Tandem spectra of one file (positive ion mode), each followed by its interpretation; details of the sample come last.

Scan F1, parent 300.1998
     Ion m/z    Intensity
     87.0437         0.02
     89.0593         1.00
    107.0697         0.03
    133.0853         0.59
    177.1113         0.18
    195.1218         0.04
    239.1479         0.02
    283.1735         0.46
Hexaethylene glycol, OCCOCCOCCOCCOCCOCCO; C12H26O7, [M+NH4]+. No standard was run. Confidence 0.95. tR 170 s.
Assigned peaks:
  89.0593 C4H9O2+ (piece *CCOCCO)
  133.0853 C6H13O3+ (piece *CCOCCOCCO)
  283.1735 C12H27O7+
Candidates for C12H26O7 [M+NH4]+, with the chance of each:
  Hexaethylene glycol, OCCOCCOCCOCCOCCOCCO: 95%
  something else: 5%

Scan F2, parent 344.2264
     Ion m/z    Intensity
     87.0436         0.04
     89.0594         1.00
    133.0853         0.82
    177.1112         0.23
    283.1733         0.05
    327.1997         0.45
heptaethylene glycol, OCCOCCOCCOCCOCCOCCOCCO; C14H30O8, [M+NH4]+. No standard was run. Likely class: Organooxygen compounds. Confidence 0.96. tR 175 s.
Assigned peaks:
  89.0594 C4H9O2+ (piece *CCOCCO)
  133.0853 C6H13O3+ (piece *CCOCCOCCO)
  177.1112 C8H17O4+ (piece *CCOCCOCCOCCO)
  283.1733 C12H27O7+ (piece *OCCOCCOCCOCCOCCOCCO)
  327.1997 C14H31O8+
Candidates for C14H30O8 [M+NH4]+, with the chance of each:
  heptaethylene glycol, OCCOCCOCCOCCOCCOCCOCCO: 96%
  something else: 4%

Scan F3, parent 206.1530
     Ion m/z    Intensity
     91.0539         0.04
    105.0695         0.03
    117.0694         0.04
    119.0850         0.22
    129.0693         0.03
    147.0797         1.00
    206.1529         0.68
The ion is C13H20NO+. Confidence 1.00. tR 176 s.
Assigned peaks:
  91.0539 C7H7+
  119.0850 C9H11+
  147.0797 C10H11O+
  206.1529 C13H20NO+ precursor
Candidates, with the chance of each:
  CC(=O)c1ccc(CC[N+](C)(C)C)cc1 as [M]+ (in silico): 13%
  CCCNC1CCc2c(O)cccc2C1 as [M+H]+: 13%
  something else: 74%

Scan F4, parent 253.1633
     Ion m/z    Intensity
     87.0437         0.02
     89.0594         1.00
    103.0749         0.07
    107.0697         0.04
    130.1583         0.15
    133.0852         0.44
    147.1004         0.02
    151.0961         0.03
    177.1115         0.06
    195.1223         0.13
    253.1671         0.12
Likely formula C11H24O6 ([M+H]+, ion C11H25O6+). Likely class: Organooxygen compounds. Confidence 0.99. tR 179 s.
Assigned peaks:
  89.0594 C4H9O2+
  103.0749 C5H11O2+
  133.0852 C6H13O3+
  177.1115 C8H17O4+
  195.1223 C8H19O5+
Candidates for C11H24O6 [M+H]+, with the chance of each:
  CC(CO)OCCOCCOCCOCCO (in silico): 11%
  something else: 89%

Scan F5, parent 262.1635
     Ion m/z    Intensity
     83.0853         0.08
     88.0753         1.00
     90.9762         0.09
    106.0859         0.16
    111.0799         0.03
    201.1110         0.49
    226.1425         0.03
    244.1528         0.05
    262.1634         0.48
Likely formula C12H23NO5 ([M+H]+, ion C12H24NO5+). Confidence 0.97. tR 188 s.
Assigned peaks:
  83.0853 C6H11+
  88.0753 C4H10NO+
  106.0859 C4H12NO2+
  201.1110 C10H17O4+
  244.1528 C12H22NO4+
  262.1634 C12H24NO5+ precursor
Candidates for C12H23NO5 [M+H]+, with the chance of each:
  O=C(O)CCCCCCC(=O)OCCNCCO (in silico): 13%
  O=C(O)CCCCCCC(=O)N(CCO)CCO (in silico): 6%
  something else: 81%

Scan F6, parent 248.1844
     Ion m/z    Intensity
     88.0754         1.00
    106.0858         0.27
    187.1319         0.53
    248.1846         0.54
Likely formula C12H25NO4 ([M+H]+, ion C12H26NO4+). Confidence 0.95. tR 189 s.
Assigned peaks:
  88.0754 C4H10NO+
  106.0858 C4H12NO2+
  187.1319 C10H19O3+
  248.1846 C12H26NO4+ precursor
Candidates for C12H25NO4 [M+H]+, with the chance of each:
  O=C(CCCCCCCO)N(CCO)CCO (in silico): 10%
  O=C(CCCCCCCO)OCCNCCO (in silico): 4%
  something else: 86%

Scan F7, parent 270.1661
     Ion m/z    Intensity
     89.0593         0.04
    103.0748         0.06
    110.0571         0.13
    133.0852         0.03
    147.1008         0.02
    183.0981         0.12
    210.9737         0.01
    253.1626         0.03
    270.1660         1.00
Likely formula C12H25NO4 ([M+Na]+, ion C12H25NNaO4+). This ion alone may not settle the call. Confidence 0.91. tR 190 s.
Assigned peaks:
  89.0593 C4H9O2+
  103.0748 C5H11O2+
  110.0571 C4H9NNaO+
  133.0852 C6H13O3+
  147.1008 C7H15O3+
  183.0981 C8H16NaO3+
  270.1660 C12H25NNaO4+ precursor

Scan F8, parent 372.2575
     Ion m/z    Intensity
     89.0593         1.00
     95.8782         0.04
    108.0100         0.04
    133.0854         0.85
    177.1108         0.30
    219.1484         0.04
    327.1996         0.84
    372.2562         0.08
Likely formula C16H34O8 ([M+NH4]+, ion C16H38NO8+). Confidence 0.94. tR 194 s.
Assigned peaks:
  89.0593 C4H9O2+
  133.0854 C6H13O3+
  177.1108 C8H17O4+
  327.1996 C14H31O8+
  372.2562 C16H38NO8+ precursor
Candidates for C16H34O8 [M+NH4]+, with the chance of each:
  CCOCCOCCOCCOCCOCCOCCOCCO: 20%
  something else: 80%

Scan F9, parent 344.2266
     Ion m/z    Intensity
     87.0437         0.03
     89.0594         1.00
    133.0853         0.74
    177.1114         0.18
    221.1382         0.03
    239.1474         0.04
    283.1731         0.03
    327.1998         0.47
heptaethylene glycol, OCCOCCOCCOCCOCCOCCOCCO; C14H30O8, [M+NH4]+. No standard was run. Likely class: Organooxygen compounds. Confidence 0.96. tR 197 s.
Assigned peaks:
  89.0594 C4H9O2+ (piece *CCOCCO)
  133.0853 C6H13O3+ (piece *CCOCCOCCO)
  177.1114 C8H17O4+ (piece *CCOCCOCCOCCO)
  327.1998 C14H31O8+
Candidates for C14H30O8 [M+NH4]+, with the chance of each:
  heptaethylene glycol, OCCOCCOCCOCCOCCOCCOCCO: 96%
  something else: 4%

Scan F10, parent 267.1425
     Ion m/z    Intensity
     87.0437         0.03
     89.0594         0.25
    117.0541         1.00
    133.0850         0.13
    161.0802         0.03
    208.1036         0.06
Likely formula C11H22O7 ([M+H]+, ion C11H23O7+). Confidence 0.99. tR 198 s.
Assigned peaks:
  89.0594 C4H9O2+
  117.0541 C5H9O3+
  133.0850 C6H13O3+
Candidates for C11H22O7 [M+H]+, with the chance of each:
  COC(=O)COCCOCCOCCOCCO: 37%
  something else: 63%

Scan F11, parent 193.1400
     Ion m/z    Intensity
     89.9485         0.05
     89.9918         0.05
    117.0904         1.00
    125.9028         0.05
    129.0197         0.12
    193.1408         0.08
Unassigned. tR 200 s.

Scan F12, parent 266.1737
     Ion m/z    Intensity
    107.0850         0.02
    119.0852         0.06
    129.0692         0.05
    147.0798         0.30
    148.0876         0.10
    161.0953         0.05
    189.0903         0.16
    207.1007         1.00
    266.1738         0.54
The ion is C15H24NO3+. Confidence 1.00. tR 202 s.
Assigned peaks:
  119.0852 C9H11+
  129.0692 C10H9+
  147.0798 C10H11O+
  148.0876 C10H12O+•
  161.0953 C11H13O+
  189.0903 C12H13O2+
  207.1007 C12H15O3+
  266.1738 C15H24NO3+ precursor

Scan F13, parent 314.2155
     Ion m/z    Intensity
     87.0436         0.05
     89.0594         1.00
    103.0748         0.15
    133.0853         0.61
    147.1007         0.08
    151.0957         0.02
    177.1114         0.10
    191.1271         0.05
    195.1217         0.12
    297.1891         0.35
Likely formula C13H28O7 ([M+NH4]+, ion C13H32NO7+). Confidence 1.00. tR 205 s.
Assigned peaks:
  87.0436 C4H7O2+
  89.0594 C4H9O2+
  103.0748 C5H11O2+
  133.0853 C6H13O3+
  147.1007 C7H15O3+
  195.1217 C8H19O5+
  297.1891 C13H29O7+
Candidates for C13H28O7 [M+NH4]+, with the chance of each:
  hexaethylene glycol monomethyl ether, COCCOCCOCCOCCOCCOCCO: 30%
  OCCCOCCOCCOCCOCCOCCO: 25%
  CC(O)COCCOCCOCCOCCOCCO: 7%
  something else: 38%

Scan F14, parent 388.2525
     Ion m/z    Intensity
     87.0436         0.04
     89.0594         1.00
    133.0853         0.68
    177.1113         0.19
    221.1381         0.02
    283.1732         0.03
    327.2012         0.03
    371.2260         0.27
Octaethylene glycol, OCCOCCOCCOCCOCCOCCOCCOCCO; C16H34O9, [M+NH4]+. No standard was run. Confidence 0.91. tR 211 s.
Assigned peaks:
  87.0436 C4H7O2+
  89.0594 C4H9O2+ (piece *CCOCCO)
  133.0853 C6H13O3+ (piece *CCOCCOCCO)
  177.1113 C8H17O4+ (piece *CCOCCOCCOCCO)
  371.2260 C16H35O9+
Candidates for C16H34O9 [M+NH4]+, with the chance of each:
  Octaethylene glycol, OCCOCCOCCOCCOCCOCCOCCOCCO: 91%
  something else: 9%

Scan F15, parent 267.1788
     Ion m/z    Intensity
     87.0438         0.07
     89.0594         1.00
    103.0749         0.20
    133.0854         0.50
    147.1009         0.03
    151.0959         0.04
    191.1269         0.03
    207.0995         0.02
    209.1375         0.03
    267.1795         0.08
Likely formula C12H26O6 ([M+H]+, ion C12H27O6+). Confidence 0.94. tR 212 s.
Assigned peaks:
  87.0438 C4H7O2+
  89.0594 C4H9O2+
  103.0749 C5H11O2+
  133.0854 C6H13O3+
  151.0959 C6H15O4+
  267.1795 C12H27O6+ precursor
Candidates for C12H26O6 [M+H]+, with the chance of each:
  CC(CO)OCC(C)OCCOCCOCCO (in silico): 8%
  CC(CO)OC(C)COCCOCCOCCO (in silico): 4%
  CC(O)COC(C)COCCOCCOCCO (in silico): 3%
  something else: 85%

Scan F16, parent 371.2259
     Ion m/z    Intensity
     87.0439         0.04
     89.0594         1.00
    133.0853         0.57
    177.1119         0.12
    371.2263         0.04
The ion is C16H35O9+. Likely class: Organooxygen compounds. Confidence 0.99. tR 213 s.
Assigned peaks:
  89.0594 C4H9O2+
  133.0853 C6H13O3+
  177.1119 C8H17O4+
  371.2263 C16H35O9+ precursor

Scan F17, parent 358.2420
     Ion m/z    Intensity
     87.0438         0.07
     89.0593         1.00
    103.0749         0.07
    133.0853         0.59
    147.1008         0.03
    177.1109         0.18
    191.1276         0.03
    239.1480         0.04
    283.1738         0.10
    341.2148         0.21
Likely formula C15H32O8 ([M+NH4]+, ion C15H36NO8+). Likely class: Organooxygen compounds. Confidence 1.00. tR 222 s.
Assigned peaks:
  87.0438 C4H7O2+
  89.0593 C4H9O2+
  103.0749 C5H11O2+
  133.0853 C6H13O3+
  177.1109 C8H17O4+
  283.1738 C12H27O7+
  341.2148 C15H33O8+
Candidates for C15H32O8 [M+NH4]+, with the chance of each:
  COCCOCCOCCOCCOCCOCCOCCO: 30%
  OCCCOCCOCCOCCOCCOCCOCCO: 19%
  CC(O)COCCOCCOCCOCCOCCOCCO: 17%
  CC(CO)OCCOCCOCCOCCOCCOCCO (in silico): 3%
  something else: 31%

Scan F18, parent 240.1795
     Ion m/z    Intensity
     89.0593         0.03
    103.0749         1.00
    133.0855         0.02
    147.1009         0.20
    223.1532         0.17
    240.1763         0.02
Tetraglyme, COCCOCCOCCOCCOC; C10H22O5, [M+NH4]+. No standard was run. Confidence 0.97. tR 223 s.
Assigned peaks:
  103.0749 C5H11O2+ (piece *CCOCCOC)
  147.1009 C7H15O3+ (piece *CCOCCOCCOC)
  223.1532 C10H23O5+
Candidates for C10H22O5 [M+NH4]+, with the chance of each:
  Tetraglyme, COCCOCCOCCOCCOC: 97%
  something else: 3%

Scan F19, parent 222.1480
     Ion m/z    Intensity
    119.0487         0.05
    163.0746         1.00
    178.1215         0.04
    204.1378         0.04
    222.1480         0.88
The ion is C13H20NO2+. Confidence 0.99. tR 231 s.
Assigned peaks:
  119.0487 C8H7O+
  163.0746 C10H11O2+
  204.1378 C13H18NO+
  222.1480 C13H20NO2+ precursor

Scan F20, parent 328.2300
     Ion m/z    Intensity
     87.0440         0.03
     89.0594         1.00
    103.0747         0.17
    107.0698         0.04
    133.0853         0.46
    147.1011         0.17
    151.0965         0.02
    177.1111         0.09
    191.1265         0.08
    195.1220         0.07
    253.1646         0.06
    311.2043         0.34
Likely formula C14H30O7 ([M+NH4]+, ion C14H34NO7+). Likely class: Organooxygen compounds. Confidence 1.00. tR 232 s.
Assigned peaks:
  89.0594 C4H9O2+
  103.0747 C5H11O2+
  133.0853 C6H13O3+
  147.1011 C7H15O3+
  177.1111 C8H17O4+
  195.1220 C8H19O5+
  311.2043 C14H31O7+
Candidates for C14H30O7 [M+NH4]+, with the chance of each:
  OCCCOCCOCCOCCOCCOCCCO: 10%
  OCCCOCCCOCCOCCOCCOCCO (in silico): 5%
  CC(O)COC(C)COCCOCCOCCOCCO (in silico): 4%
  something else: 81%

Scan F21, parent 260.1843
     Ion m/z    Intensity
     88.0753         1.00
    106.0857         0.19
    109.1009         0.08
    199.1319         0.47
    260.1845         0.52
The ion is C13H26NO4+. Confidence 1.00. tR 243 s.
Assigned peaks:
  88.0753 C4H10NO+
  106.0857 C4H12NO2+
  109.1009 C8H13+
  199.1319 C11H19O3+
  260.1845 C13H26NO4+ precursor

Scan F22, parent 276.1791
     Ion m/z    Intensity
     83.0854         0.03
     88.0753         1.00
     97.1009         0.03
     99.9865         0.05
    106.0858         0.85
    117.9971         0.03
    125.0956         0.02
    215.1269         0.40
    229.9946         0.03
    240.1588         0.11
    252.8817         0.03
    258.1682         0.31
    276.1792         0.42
Likely formula C13H25NO5 ([M+H]+, ion C13H26NO5+). Confidence 0.99. tR 247 s.
Assigned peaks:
  88.0753 C4H10NO+
  106.0858 C4H12NO2+
  215.1269 C11H19O4+
  240.1588 C13H22NO3+
  258.1682 C13H24NO4+
  276.1792 C13H26NO5+ precursor
Candidates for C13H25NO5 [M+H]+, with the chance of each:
  O=C(O)CCCCCCCC(=O)OCCNCCO (in silico): 19%
  O=C(O)CCCCCCCC(=O)N(CCO)CCO (in silico): 5%
  something else: 76%

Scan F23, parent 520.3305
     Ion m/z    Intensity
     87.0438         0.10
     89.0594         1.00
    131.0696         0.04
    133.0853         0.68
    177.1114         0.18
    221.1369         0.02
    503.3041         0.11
[M+NH4]+ of undecaethylene glycol (C22H46O12); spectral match. OCCOCCOCCOCCOCCOCCOCCOCCOCCOCCOCCO. tR 253 s.
Assigned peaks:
  87.0438 C4H7O2+
  89.0594 C4H9O2+ (piece *CCOCCO)
  131.0696 C6H11O3+
  133.0853 C6H13O3+ (piece *CCOCCOCCO)
  177.1114 C8H17O4+ (piece *CCOCCOCCOCCO)
  221.1369 C10H21O5+ (piece *CCOCCOCCOCCOCCO)
  503.3041 C22H47O12+

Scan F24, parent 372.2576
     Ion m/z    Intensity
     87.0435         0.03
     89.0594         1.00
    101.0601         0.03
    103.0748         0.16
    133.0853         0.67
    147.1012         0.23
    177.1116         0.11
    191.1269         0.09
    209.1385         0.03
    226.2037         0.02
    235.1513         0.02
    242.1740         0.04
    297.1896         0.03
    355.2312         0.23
Likely formula C16H34O8 ([M+NH4]+, ion C16H38NO8+). Confidence 0.99. tR 254 s.
Assigned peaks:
  89.0594 C4H9O2+
  103.0748 C5H11O2+
  133.0853 C6H13O3+
  147.1012 C7H15O3+
  177.1116 C8H17O4+
  191.1269 C9H19O4+
  355.2312 C16H35O8+
Candidates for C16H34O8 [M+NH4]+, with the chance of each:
  COCCOCCOCCOCCOCCOCCOCCOC: 8%
  CC(O)COC(C)COCCOCCOCCOCCOCCO (in silico): 6%
  OCCCOCCOCCOCCOCCOCCOCCCO: 4%
  something else: 82%

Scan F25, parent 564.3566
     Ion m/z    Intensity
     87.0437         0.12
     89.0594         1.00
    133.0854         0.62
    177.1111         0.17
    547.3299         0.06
Level 2: dodecaethylene glycol | C24H50O13 | [M+NH4]+ | OCCOCCOCCOCCOCCOCCOCCOCCOCCOCCOCCOCCO. tR 254 s.
Assigned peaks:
  87.0437 C4H7O2+
  89.0594 C4H9O2+ (piece *CCOCCO)
  133.0854 C6H13O3+ (piece *CCOCCOCCO)
  177.1111 C8H17O4+ (piece *CCOCCOCCOCCO)
  547.3299 C24H51O13+

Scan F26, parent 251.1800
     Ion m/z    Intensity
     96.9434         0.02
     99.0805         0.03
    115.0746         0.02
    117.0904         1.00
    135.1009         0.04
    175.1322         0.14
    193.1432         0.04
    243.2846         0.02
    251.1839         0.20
No annotation. tR 261 s.

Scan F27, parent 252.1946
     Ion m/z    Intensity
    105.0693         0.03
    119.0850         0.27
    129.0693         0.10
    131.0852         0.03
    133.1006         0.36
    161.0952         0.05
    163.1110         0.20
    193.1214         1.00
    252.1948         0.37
The ion is C15H26NO2+. Confidence 1.00. tR 263 s.
Assigned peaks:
  119.0850 C9H11+
  129.0693 C10H9+
  133.1006 C10H13+
  163.1110 C11H15O+
  193.1214 C12H17O2+
  252.1948 C15H26NO2+ precursor

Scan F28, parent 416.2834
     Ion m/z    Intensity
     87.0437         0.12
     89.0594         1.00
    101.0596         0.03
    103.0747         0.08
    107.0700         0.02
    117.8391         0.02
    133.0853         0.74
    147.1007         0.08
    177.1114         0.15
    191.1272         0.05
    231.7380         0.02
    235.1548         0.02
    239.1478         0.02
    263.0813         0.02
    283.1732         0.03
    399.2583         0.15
Likely formula C18H38O9 ([M+NH4]+, ion C18H42NO9+). Likely class: Organooxygen compounds. Confidence 0.99. tR 265 s.
Assigned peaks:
  87.0437 C4H7O2+
  89.0594 C4H9O2+
  103.0747 C5H11O2+
  133.0853 C6H13O3+
  147.1007 C7H15O3+
  177.1114 C8H17O4+
  191.1272 C9H19O4+
  399.2583 C18H39O9+
Candidates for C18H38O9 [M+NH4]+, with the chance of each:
  CC(O)COC(C)COCCOCCOCCOCCOCCOCCO (in silico): 13%
  COCCOCCOCCOCCOCCOCCOCCOCCCO: 5%
  COCCOCCOCCOCCOCCOCCOCCOCCOC: 5%
  CC(CO)OCC(C)OCCOCCOCCOCCOCCOCCO (in silico): 3%
  something else: 74%

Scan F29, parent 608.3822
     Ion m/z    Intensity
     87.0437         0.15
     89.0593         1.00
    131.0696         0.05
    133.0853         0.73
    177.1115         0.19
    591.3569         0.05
[M+NH4]+ of C26H54O14. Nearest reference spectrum HO-PEG13-OH, OCCOCCOCCOCCOCCOCCOCCOCCOCCOCCOCCOCCOCCO; the fit is partial, so an isomer is as likely. tR 266 s.
Assigned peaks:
  87.0437 C4H7O2+
  89.0593 C4H9O2+
  133.0853 C6H13O3+
  177.1115 C8H17O4+

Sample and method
MS platform: Q Exactive
Study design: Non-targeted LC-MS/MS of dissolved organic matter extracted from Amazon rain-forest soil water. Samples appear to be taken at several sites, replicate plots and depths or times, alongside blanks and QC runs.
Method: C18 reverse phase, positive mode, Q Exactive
Run type: blank
Project: Soil DOM
